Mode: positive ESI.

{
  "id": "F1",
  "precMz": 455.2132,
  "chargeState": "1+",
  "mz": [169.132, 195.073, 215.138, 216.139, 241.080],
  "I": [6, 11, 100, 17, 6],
  "label": ["C9H17N2O+", "C4H11N4O5+", "C10H19N2O3+", "", "C10H13N2O5+"]
}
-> Likely formula C20H30N4O8 ([M+H]+, ion C20H31N4O8+). Class: Polypeptides. Confidence 0.93. Elutes at 137 s.
Chance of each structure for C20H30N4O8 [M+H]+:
- CC(C)C(NC(=O)C1CCCN1C(=O)C(CCC(=O)O)NC(=O)C1CCC(=O)N1)C(=O)O (in silico), p=22%
- none of these, p=78%

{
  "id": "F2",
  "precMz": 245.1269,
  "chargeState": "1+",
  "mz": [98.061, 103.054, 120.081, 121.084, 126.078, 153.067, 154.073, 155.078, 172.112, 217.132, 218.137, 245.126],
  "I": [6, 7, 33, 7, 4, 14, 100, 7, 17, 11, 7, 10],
  "label": ["C5H8NO+", "C8H7+", "C8H10N+", "", "", "C7H9N2O2+", "", "", "C12H14N+", "C13H17N2O+", "", "C14H17N2O2+ precursor"]
}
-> Ion formula C14H17N2O2+; adduct and structure open. Class: Carboxylic acids and derivatives. Confidence 1.00. Elutes at 179 s.

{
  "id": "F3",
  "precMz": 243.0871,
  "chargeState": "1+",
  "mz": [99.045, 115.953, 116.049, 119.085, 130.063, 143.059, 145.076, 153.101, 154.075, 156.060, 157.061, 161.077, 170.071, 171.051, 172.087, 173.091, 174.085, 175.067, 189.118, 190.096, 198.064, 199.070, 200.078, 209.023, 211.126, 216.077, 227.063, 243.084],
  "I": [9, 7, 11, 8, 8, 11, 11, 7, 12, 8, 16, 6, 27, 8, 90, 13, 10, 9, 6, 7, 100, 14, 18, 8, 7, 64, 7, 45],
  "label": ["", "", "", "", "", "", "C9H9N2+", "", "", "", "", "", "C10H8N3+", "", "C10H10N3+", "", "", "", "", "", "C11H8N3O+", "", "", "", "", "C11H10N3O2+", "", "C12H11N4O2+ precursor"]
}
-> C12H10N4O2, [M+H]+: lumichrome or an isomer (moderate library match). Cc1cc2nc3nc(O)nc(O)c3nc2cc1C. Belongs to Organoheterocyclic compounds / Pteridines and derivatives. Elutes at 201 s.

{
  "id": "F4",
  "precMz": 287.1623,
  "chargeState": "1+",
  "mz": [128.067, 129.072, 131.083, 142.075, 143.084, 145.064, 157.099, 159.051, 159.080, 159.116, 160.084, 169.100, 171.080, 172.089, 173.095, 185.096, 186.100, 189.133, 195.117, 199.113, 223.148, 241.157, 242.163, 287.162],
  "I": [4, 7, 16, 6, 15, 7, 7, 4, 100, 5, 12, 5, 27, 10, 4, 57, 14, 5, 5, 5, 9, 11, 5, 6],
  "label": ["", "", "", "", "C11H11+", "C10H9O+", "", "", "C11H11O+", "C12H15+", "", "C13H13+", "C12H11O+", "", "", "C13H13O+", "", "", "C15H15+", "", "C17H19+", "C17H21O+", "", "C18H23O3+ precursor"]
}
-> Likely formula C18H22O3 ([M+H]+, ion C18H23O3+). Class: Prenol lipids. Confidence 0.85. Elutes at 315 s.
Chance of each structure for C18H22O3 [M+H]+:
- Cc1ccc2c(c1)C(=O)CC1C(C)(C(=O)O)CCCC21C, p=6%
- Cc1ccc2c(c1)C1(C)CCCC(C)(C(=O)O)C1CC2=O (in silico), p=4%
- none of these, p=90%

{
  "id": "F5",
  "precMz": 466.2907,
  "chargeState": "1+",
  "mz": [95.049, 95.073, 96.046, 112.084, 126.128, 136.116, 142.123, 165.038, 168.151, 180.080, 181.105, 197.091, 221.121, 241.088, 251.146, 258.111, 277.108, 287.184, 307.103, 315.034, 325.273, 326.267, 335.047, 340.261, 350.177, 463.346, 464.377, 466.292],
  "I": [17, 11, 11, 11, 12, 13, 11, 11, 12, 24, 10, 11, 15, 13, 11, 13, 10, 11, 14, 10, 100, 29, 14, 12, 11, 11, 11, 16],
  "label": ["C6H7O+", "", "", "", "C8H16N+", "", "C8H16NO+", "", "", "C13H10N+", "", "", "", "", "", "C8H21NO6P+", "", "", "", "", "C20H37O3+", "C19H36NO3+", "", "C16H39NO4P+", "", "", "", "C22H45NO7P+ precursor"]
}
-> Lipid: LPE 17:1 (C22H44NO7P, [M+H]+). Elutes at 349 s.

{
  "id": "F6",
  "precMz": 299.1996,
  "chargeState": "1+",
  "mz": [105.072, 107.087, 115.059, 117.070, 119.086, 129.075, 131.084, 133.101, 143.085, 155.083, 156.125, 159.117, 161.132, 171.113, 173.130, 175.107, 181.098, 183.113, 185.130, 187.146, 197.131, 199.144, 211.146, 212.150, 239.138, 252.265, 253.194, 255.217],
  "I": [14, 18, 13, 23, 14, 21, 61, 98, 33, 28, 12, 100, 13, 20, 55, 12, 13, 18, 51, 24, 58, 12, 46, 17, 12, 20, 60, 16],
  "label": ["", "", "", "C9H9+", "C9H11+", "", "C10H11+", "C10H13+", "C11H11+", "", "", "C12H15+", "C12H17+", "", "", "", "", "", "", "", "C15H17+", "", "", "", "", "", "C19H25+", ""]
}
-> Ion formula C20H27O2+; adduct and structure open. Class: Prenol lipids. Confidence 0.99. Elutes at 397 s.
Chance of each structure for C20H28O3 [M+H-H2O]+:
- CC(C)c1ccc2c(c1)C(O)CC1C(C)(C(=O)O)CCCC21C, p=25%
- none of these, p=75%

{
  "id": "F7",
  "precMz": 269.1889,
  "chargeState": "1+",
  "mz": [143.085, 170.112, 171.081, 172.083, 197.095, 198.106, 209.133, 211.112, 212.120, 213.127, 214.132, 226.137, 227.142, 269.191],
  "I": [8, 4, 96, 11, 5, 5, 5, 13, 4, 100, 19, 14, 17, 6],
  "label": ["C11H11+", "", "C12H11O+", "", "C14H13O+", "", "C16H17+", "C15H15O+", "", "C15H17O+", "", "", "C16H19O+", "C19H25O+ precursor"]
}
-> Ion formula C19H25O+; adduct and structure open. Confidence 1.00. Elutes at 401 s.

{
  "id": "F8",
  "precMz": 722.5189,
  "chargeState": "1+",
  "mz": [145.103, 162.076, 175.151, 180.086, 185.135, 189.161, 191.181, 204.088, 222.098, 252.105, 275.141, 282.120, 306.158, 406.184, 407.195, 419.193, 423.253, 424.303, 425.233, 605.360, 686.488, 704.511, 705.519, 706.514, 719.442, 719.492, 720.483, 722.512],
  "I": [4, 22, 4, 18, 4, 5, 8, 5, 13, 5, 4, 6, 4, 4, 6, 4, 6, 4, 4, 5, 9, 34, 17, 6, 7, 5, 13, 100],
  "label": ["", "C6H12NO4+", "", "C6H14NO5+", "", "", "C14H23+", "", "C8H16NO6+", "", "C20H19O+", "C10H20NO8+", "", "", "", "", "", "C24H42NO5+", "", "", "", "C41H70NO8+", "", "", "", "", "", "C41H72NO9+ precursor"]
}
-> Ion formula C41H72NO9+; adduct and structure open. Confidence 0.94. Elutes at 405 s.

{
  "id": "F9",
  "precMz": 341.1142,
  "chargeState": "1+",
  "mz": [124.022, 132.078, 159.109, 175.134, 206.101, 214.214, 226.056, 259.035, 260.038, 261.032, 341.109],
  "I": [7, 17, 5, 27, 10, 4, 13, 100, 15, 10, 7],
  "label": ["C6H6NS+", "", "", "", "C12H16NS+", "", "", "C13H11N2S2+", "", "", "C19H21N2S2+ precursor"]
}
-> Likely formula C19H20N2S2 ([M+H]+, ion C19H21N2S2+). Class: Benzothiazoles. Confidence 0.91. Elutes at 448 s.

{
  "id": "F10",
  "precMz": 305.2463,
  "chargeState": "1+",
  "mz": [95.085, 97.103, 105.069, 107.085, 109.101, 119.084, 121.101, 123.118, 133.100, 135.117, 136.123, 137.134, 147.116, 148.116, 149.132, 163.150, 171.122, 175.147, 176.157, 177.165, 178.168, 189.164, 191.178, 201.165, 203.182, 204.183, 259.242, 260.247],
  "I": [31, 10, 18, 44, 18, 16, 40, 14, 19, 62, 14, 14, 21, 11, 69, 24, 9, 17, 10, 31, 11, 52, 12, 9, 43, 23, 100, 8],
  "label": ["C7H11+", "", "C8H9+", "C8H11+", "C8H13+", "C9H11+", "C9H13+", "", "C10H13+", "C10H15+", "", "C10H17+", "C11H15+", "", "C11H17+", "", "", "C13H19+", "", "", "", "C14H21+", "C14H23+", "C15H21+", "", "", "C19H31+", ""]
}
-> Ion formula C20H33O2+; adduct and structure open. Confidence 1.00. Elutes at 450 s.

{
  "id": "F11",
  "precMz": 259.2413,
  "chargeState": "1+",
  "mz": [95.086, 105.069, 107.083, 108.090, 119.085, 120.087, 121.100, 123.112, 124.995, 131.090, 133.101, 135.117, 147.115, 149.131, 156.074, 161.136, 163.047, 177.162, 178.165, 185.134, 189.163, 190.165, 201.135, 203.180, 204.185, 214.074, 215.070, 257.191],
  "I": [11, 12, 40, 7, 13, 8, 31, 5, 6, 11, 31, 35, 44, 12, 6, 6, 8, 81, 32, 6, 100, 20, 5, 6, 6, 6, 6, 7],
  "label": ["C7H11+", "C8H9+", "", "", "C9H11+", "", "C9H13+", "", "", "", "C10H13+", "C10H15+", "", "C11H17+", "", "", "", "C13H21+", "", "", "C14H21+", "", "", "C15H23+", "", "", "", ""]
}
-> Ion formula C19H31+; adduct and structure open. Confidence 1.00. Elutes at 451 s.
Chance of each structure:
- 5alpha-Androstan-3beta-ol, CC12CCCC1C1CCC3CC(O)CCC3(C)C1CC2 as [M+H-H2O]+, p=8%
- CCCC=CC=C(C)C=CC1=C(C)CCCC1(C)C as [M+H]+, p=5%
- none of these, p=87%

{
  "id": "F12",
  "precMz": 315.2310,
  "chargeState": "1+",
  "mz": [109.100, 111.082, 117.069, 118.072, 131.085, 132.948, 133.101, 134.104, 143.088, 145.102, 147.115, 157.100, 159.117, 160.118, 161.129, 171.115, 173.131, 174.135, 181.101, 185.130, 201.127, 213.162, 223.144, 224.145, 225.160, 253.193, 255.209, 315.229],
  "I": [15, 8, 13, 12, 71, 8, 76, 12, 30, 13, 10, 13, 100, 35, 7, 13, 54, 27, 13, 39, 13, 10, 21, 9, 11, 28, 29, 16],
  "label": ["C8H13+", "", "C9H9+", "", "C10H11+", "", "C10H13+", "", "", "C11H13+", "", "C12H13+", "C12H15+", "", "", "C13H15+", "C13H17+", "", "", "", "C14H17O+", "C16H21+", "", "", "", "C19H25+", "C19H27+", "C21H31O2+ precursor"]
}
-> Likely formula C21H30O2 ([M+H]+, ion C21H31O2+). Class: Prenol lipids. Confidence 0.92. Elutes at 458 s.
Chance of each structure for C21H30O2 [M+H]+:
- Methyl dehydroabietate, COC(=O)C1(C)CCCC2(C)c3ccc(C(C)C)cc3CCC12, p=45%
- none of these, p=55%

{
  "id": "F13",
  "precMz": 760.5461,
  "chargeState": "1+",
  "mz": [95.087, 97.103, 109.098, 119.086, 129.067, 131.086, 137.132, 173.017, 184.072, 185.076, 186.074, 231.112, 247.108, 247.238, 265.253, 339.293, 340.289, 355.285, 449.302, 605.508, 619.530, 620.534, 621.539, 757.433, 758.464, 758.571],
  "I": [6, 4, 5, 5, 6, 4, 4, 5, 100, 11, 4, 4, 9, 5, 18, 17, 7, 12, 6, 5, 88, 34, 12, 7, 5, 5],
  "label": ["", "", "", "C9H11+", "", "C10H11+", "C10H17+", "", "C5H15NO4P+", "", "", "", "C11H20O4P+", "", "C18H33O+", "", "", "C21H39O4+", "C23H46O6P+", "", "C39H71O5+", "", "", "", "", ""]
}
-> Ion formula C41H79NO9P+; adduct and structure open. Class: Glycerophospholipids. Confidence 0.96. Elutes at 464 s.

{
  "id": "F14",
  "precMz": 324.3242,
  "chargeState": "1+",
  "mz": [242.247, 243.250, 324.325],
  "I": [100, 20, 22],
  "label": ["C15H32NO+", "", "C21H42NO+ precursor"]
}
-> Likely formula C21H41NO ([M+H]+, ion C21H42NO+). Confidence 0.95. Elutes at 477 s.
Chance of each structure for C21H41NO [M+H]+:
- CCCCCCCCCCCCCCC(=O)NC1CCCCC1 (in silico), p=10%
- none of these, p=90%

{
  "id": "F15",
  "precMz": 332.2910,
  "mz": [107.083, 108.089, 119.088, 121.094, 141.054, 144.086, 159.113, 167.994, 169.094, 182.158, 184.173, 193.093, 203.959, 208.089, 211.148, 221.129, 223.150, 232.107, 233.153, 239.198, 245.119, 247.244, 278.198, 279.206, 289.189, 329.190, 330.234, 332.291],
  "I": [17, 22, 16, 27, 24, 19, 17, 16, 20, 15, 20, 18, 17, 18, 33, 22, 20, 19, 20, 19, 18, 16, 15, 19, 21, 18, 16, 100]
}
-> Unassigned. Elutes at 486 s.

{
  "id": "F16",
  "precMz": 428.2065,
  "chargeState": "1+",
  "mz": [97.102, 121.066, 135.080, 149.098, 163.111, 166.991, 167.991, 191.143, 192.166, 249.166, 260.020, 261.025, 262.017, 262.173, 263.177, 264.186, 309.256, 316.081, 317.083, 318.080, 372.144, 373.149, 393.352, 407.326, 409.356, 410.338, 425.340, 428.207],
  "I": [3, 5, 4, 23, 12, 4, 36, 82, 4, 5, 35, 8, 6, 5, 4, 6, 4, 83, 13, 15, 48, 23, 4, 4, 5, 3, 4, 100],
  "label": ["C7H13+", "C8H9O+", "C9H11O+", "", "C11H15O+", "", "", "C13H19O+", "", "C16H25S+", "C13H10NOS2+", "", "", "", "C20H23+", "", "C23H33+", "C17H18NOS2+", "", "", "C21H26NOS2+", "", "", "", "", "", "", "C25H34NOS2+ precursor"]
}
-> Likely formula C25H33NOS2 ([M+H]+, ion C25H34NOS2+). Class: Benzothiazoles. Confidence 0.92. Elutes at 515 s.

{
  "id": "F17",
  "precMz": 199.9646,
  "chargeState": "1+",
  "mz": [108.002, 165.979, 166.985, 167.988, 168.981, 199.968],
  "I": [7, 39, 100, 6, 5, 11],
  "label": ["", "C7H4NS2+", "", "", "", "C7H6NS3+ precursor"]
}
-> Likely formula C7H5NS3 ([M+H]+, ion C7H6NS3+). Confidence 1.00. Elutes at 526 s.
Chance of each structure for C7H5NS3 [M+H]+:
- 2-(disulfanyl)-1,3-benzothiazole, SSc1nc2ccccc2s1, p=31%
- none of these, p=69%

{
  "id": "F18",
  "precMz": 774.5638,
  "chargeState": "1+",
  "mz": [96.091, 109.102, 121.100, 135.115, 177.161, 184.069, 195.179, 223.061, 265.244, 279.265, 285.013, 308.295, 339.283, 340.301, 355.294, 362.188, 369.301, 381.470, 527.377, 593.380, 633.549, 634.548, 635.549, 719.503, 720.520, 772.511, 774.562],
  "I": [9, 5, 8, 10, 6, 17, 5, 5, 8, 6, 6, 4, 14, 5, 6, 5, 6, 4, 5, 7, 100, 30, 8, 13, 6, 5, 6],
  "label": ["", "C8H13+", "C9H13+", "", "", "", "", "", "", "", "C11H10O7P+", "C20H38NO+", "", "C24H38N+", "", "", "C22H41O4+", "", "", "C30H58O9P+", "C40H73O5+", "C36H77NO5P+", "", "", "C38H75NO9P+", "", "C42H81NO9P+ precursor"]
}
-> Ion formula C42H81NO9P+; adduct and structure open. Class: Glycerophospholipids. Confidence 1.00. Elutes at 548 s.

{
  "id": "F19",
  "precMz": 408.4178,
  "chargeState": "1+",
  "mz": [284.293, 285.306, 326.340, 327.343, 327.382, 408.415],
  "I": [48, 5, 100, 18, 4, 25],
  "label": ["C18H38NO+", "", "C21H44NO+", "", "", "C27H54NO+ precursor"]
}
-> Likely formula C27H53NO ([M+H]+, ion C27H54NO+). Class: Fatty Acyls. Confidence 0.94. Elutes at 576 s.

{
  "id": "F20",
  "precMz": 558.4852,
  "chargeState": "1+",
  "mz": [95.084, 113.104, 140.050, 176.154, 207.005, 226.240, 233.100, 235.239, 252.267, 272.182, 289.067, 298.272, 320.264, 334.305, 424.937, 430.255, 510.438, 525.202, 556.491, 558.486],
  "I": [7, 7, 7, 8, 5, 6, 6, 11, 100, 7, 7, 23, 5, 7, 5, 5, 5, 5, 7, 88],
  "label": ["", "", "", "", "", "", "", "", "C17H34N+", "", "", "C18H36NO2+", "", "C20H41NNaO+", "", "", "", "", "", "C34H65NNaO3+ precursor"]
}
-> Ion formula C34H65NNaO3+; adduct and structure open. Another ion of the same compound would help confirm this. Confidence 0.92. Elutes at 600 s.

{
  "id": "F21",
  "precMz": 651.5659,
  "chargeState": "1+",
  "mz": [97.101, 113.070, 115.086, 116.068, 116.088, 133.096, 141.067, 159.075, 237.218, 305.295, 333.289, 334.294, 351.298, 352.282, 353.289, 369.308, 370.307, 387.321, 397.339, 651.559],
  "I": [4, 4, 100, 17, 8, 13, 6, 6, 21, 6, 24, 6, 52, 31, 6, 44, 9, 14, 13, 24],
  "label": ["C7H13+", "C5H9N2O+", "C5H11N2O+", "", "", "C5H13N2O2+", "", "C6H11N2O3+", "", "C20H37N2+", "C21H37N2O+", "", "C21H39N2O2+", "C21H38NO3+", "", "C21H41N2O3+", "", "C21H43N2O4+", "C23H45N2O3+", "C39H75N2O5+ precursor"]
}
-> Likely formula C39H74N2O5 ([M+H]+, ion C39H75N2O5+). Class: Carboxylic acids and derivatives. Confidence 0.94. Elutes at 614 s.
Chance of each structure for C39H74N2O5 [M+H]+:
- CCCCCCCCC=CCCCCCCCC(=O)OC(CCCCCCCCCCCCC)CC(=O)NC(CCCN)C(=O)O (in silico), p=9%
- CCCCCCCCC=CCCCCCCCC(=O)OC(CCCCCCCC)CCCCCCC(=O)NC(CCCN)C(=O)O, p=7%
- none of these, p=84%

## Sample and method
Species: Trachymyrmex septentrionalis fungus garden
Instrument: maXis
Preparation in this study: Fungus garden extracted with DCM:MeOH 2:1; UPLC on Kinetex 1.7 um C18 column (50x2.1 mm) with maXis Q-TOF (Bruker) ESI MS/MS.
Material: fungus garden
Extract: DCM:MeOH 2:1
Method: C18 UHPLC, maXis Q-TOF ESI
Study: 20180213 NSF FGA metadata MassIVE
MassIVE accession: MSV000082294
